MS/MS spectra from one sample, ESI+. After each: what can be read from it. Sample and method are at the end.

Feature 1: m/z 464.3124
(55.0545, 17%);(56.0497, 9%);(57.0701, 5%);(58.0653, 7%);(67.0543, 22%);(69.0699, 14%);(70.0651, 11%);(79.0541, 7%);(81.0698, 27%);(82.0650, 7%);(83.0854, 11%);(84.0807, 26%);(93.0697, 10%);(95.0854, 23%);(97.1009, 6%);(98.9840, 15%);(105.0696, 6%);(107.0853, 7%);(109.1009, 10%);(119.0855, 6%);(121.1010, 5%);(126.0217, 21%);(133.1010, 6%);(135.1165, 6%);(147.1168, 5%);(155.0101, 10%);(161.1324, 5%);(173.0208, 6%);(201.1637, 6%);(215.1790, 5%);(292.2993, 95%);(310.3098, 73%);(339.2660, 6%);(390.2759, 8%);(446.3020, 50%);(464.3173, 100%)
The precursor loses H2O (water) to 446.3020. Level 3: C23H46NO6P | [M+H]+ | LPE O-18:2 or isomer. RT 3.4 min.

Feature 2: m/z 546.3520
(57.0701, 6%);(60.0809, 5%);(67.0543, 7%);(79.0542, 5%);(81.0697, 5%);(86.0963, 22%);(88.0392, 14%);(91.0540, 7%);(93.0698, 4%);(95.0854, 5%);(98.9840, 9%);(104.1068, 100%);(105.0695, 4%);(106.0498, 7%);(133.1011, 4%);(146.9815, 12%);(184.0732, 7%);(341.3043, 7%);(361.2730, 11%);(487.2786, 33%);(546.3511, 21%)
Fragment formulas: 487.2786 C23H45NaO7P+, 341.3043 C21H41O3+, 146.9815 C2H5NaO4P+, 104.1068 C5H14NO+, 86.0963 C5H12N+, 57.0701 C4H9+. [M+Na]+ of C26H54NO7P. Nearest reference: LPC 18:0; the fit is partial. Branching and the place of the chain on the backbone are not determined. RT 3.4 min.

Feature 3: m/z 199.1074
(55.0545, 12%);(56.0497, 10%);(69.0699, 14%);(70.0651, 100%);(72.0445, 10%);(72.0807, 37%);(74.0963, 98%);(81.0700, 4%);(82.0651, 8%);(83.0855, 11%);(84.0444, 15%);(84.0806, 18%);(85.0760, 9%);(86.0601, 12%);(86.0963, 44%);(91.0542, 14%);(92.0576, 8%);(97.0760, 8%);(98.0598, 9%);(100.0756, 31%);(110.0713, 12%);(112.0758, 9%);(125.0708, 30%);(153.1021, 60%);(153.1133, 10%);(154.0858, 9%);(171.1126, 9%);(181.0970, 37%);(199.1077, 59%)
Fragment formulas: 74.0963 C4H12N+, 70.0651 C4H8N+. Composition C9H15N2O3+; not identified further. RT 3.6 min.

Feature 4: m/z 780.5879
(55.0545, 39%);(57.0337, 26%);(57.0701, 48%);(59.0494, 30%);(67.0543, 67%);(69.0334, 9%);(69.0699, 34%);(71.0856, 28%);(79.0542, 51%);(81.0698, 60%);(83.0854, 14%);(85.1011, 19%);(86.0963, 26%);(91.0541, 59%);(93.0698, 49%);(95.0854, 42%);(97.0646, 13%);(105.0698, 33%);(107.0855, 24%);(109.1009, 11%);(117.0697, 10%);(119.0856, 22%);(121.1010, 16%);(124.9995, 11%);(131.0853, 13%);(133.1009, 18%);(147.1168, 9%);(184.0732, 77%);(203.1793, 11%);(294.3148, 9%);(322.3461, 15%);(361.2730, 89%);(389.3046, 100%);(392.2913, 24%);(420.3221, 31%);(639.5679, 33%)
Fragment formulas: 389.3046 C25H41O3+, 361.2730 C23H37O3+. Composition C45H83NO7P+; not identified further. RT 4.3 min.

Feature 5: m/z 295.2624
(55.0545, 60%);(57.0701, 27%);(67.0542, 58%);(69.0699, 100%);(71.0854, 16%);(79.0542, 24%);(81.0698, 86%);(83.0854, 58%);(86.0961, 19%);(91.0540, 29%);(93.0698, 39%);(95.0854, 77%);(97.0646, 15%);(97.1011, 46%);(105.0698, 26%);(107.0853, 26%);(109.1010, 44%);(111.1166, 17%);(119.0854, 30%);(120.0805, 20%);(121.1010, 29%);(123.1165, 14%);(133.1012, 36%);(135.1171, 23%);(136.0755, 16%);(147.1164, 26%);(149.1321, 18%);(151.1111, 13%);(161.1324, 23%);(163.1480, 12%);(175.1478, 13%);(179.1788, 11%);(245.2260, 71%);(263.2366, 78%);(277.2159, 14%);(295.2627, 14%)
Peaks explained: 263.2366 C18H31O+, 245.2260 C18H29+, 95.0854 C7H11+, 81.0698 C6H9+, 69.0699 C5H9+, 55.0545 C4H7+. FA 18:1;O methyl ester, C19H36O3, [M+H-H2O]+ (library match). Only the carbons, unsaturation and extra oxygens of the chain are known. RT 3.5 min.

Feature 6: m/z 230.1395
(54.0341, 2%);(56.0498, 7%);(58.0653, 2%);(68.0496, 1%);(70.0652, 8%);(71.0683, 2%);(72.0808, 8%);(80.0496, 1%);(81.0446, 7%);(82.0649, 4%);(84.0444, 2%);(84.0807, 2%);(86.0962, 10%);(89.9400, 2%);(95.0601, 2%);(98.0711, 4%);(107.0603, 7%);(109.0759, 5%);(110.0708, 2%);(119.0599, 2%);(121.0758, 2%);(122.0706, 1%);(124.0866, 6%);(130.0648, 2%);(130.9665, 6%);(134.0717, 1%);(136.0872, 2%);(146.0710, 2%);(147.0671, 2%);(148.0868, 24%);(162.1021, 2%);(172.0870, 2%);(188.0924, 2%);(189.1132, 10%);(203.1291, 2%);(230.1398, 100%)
Composition C12H16N5+; not identified further. RT 4.6 min.

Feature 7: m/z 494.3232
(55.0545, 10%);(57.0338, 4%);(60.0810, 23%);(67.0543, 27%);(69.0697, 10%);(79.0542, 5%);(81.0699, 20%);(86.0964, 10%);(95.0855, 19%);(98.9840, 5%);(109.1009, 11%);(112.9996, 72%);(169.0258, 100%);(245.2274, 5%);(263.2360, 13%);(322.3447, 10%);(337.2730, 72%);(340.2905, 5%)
Fragment formulas: 337.2730 C21H37O3+, 169.0258 C4H10O5P+, 112.9996 CH6O4P+, 95.0855 C7H11+, 81.0699 C6H9+, 67.0543 C5H7+. Composition C24H49NO7P+; not identified further. Class: Glycerophospholipids. RT 4.5 min.

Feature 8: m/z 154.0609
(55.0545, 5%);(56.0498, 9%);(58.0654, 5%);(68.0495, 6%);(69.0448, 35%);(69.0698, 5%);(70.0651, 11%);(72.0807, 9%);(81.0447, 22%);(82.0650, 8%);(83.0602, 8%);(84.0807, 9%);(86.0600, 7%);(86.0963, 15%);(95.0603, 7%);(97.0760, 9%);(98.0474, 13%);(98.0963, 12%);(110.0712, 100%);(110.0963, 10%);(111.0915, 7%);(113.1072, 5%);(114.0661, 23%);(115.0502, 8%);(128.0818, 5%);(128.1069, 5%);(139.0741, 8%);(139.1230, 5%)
Assigned ions: 110.0712 C5H8N3+, 81.0447 C4H5N2+, 69.0448 C3H5N2+. Composition C6H8N3O2+; not identified further. RT 4.9 min.

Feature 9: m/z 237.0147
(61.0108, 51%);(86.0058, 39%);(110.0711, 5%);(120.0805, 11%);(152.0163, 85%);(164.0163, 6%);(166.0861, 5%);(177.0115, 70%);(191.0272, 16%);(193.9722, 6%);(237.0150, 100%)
Assigned ions: 177.0115 C8H5N2OS+, 152.0163 C7H6NOS+, 61.0108 C2H5S+. Ion C10H9N2OS2+, likely [M+H]+ of C10H8N2OS2; structure open. RT 4.0 min.
Ranked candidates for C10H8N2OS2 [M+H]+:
2-(4,5-dihydro-1,3-thiazol-2-yl)-1,3-benzothiazol-6-ol, Oc1ccc2nc(C3=NCCS3)sc2c1: 0.52
2-(4,5-dihydro-1,3-thiazol-2-yl)-1,2-benzothiazol-3-one, O=c1c2ccccc2sn1C1=NCCS1: 0.04
2-(4,5-dihydro-1,3-thiazol-2-yl)-1,3-benzothiazol-4-ol, Oc1cccc2sc(C3=NCCS3)nc12: 0.04
something else: 0.40

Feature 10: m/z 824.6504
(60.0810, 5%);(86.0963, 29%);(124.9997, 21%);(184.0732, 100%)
Fragment formulas: 184.0732 C5H15NO4P+, 124.9997 C2H6O4P+, 86.0963 C5H12N+, 60.0810 C3H10N+. Lipid: PC O-40:4 (C48H90NO7P, [M+H]+). RT 3.9 min.

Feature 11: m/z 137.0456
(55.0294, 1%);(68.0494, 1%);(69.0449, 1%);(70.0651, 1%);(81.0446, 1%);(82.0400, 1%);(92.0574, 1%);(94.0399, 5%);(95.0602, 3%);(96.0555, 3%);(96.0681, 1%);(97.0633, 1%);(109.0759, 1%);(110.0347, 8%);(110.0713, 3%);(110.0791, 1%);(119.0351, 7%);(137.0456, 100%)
Main product ions: 119.0351 C5H3N4+, 110.0347 C4H4N3O+, 94.0399 C4H4N3+, 82.0400 C3H4N3+, 69.0449 C3H5N2+, 55.0294 C2H3N2+. Ion C5H5N4O+, likely [M+H]+ of C5H4N4O; structure open. RT 4.2 min.
Ranked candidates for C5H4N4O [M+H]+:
Hypoxanthine, Oc1ncnc2nc[nH]c12: 0.23
Allopurinol, Oc1ncnc2n[nH]cc12: 0.09
3-hydroxyimidazo[4,5-b]pyrazine, On1cnc2nccnc21: 0.03
something else: 0.65

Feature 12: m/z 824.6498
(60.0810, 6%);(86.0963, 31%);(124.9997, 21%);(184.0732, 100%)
Main product ions: 184.0732 C5H15NO4P+, 86.0963 C5H12N+. ether phosphatidylcholine; PC O-40:4; C48H90NO7P; [M+H]+. RT 3.5 min.

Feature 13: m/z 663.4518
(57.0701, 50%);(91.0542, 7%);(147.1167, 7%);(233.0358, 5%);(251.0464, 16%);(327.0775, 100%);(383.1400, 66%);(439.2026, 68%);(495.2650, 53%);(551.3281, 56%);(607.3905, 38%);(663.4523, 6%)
No confident match or formula. RT 5.1 min.

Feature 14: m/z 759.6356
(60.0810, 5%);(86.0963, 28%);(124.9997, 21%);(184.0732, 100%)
Main product ions: 184.0732 C5H15NO4P+, 124.9997 C2H6O4P+, 86.0963 C5H12N+, 60.0810 C3H10N+. Level 3: SM 38:1;O2 | C43H87N2O6P | [M+H]+. RT 4.3 min.

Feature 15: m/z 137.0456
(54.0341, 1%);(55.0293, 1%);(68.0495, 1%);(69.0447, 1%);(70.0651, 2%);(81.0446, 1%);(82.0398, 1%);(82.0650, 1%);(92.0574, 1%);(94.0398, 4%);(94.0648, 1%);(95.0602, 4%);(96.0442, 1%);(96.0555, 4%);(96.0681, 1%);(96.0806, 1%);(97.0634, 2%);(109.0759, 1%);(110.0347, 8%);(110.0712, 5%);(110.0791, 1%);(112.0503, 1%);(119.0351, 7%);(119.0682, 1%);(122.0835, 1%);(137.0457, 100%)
Main product ions: 119.0351 C5H3N4+, 110.0347 C4H4N3O+, 94.0398 C4H4N3+. Ion C5H5N4O+, likely [M+H]+ of C5H4N4O; structure open. RT 4.5 min.
Ranked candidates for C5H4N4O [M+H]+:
Hypoxanthine, Oc1ncnc2nc[nH]c12: 0.28
Allopurinol, Oc1ncnc2n[nH]cc12: 0.10
something else: 0.62

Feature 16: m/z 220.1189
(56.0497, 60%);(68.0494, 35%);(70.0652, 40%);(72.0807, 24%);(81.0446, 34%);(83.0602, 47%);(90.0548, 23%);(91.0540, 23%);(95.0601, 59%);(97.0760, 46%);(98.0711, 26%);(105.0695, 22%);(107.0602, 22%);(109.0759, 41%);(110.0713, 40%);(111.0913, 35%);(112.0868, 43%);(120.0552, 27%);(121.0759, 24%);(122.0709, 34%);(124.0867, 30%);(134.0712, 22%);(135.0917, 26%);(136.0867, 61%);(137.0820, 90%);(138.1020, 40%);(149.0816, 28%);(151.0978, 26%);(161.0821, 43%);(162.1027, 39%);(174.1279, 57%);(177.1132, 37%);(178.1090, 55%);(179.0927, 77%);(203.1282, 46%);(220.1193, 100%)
Fragments: 179.0927 C8H11N4O+, 137.0820 C6H9N4+, 136.0867 C7H10N3+. Ion formula probably C10H14N5O+. RT 5.0 min.

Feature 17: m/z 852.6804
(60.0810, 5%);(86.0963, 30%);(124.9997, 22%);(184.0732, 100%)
Fragments: 184.0732 C5H15NO4P+, 124.9997 C2H6O4P+, 86.0963 C5H12N+. Level 3: PC O-42:4 | C50H94NO7P | [M+H]+. RT 4.0 min.

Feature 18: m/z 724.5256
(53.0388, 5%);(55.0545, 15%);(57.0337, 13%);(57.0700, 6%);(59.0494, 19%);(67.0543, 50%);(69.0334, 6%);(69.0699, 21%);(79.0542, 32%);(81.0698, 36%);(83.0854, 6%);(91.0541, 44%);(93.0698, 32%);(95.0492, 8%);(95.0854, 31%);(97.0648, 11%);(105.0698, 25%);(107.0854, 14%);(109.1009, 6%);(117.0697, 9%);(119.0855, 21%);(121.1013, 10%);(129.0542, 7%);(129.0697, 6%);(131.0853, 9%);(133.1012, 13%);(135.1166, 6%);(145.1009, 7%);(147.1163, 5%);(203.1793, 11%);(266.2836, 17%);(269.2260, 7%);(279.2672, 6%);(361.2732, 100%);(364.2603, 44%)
Assigned ions: 361.2732 C23H37O3+, 91.0541 C7H7+, 67.0543 C5H7+. Composition C41H75NO7P+; not identified further. RT 3.8 min.

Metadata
Organism or sample type: Mus musculus
MS platform: Q Exactive
Health: Chagas disease
Distance from anus: 50 cm
Time: 12 days post infection
Setting: duodenum
Material: small intestine tissue
Treatment: Trypanosoma cruzi infection
Method: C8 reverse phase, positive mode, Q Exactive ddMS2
Dataset: Mice GIMap Small-Intestine Positive
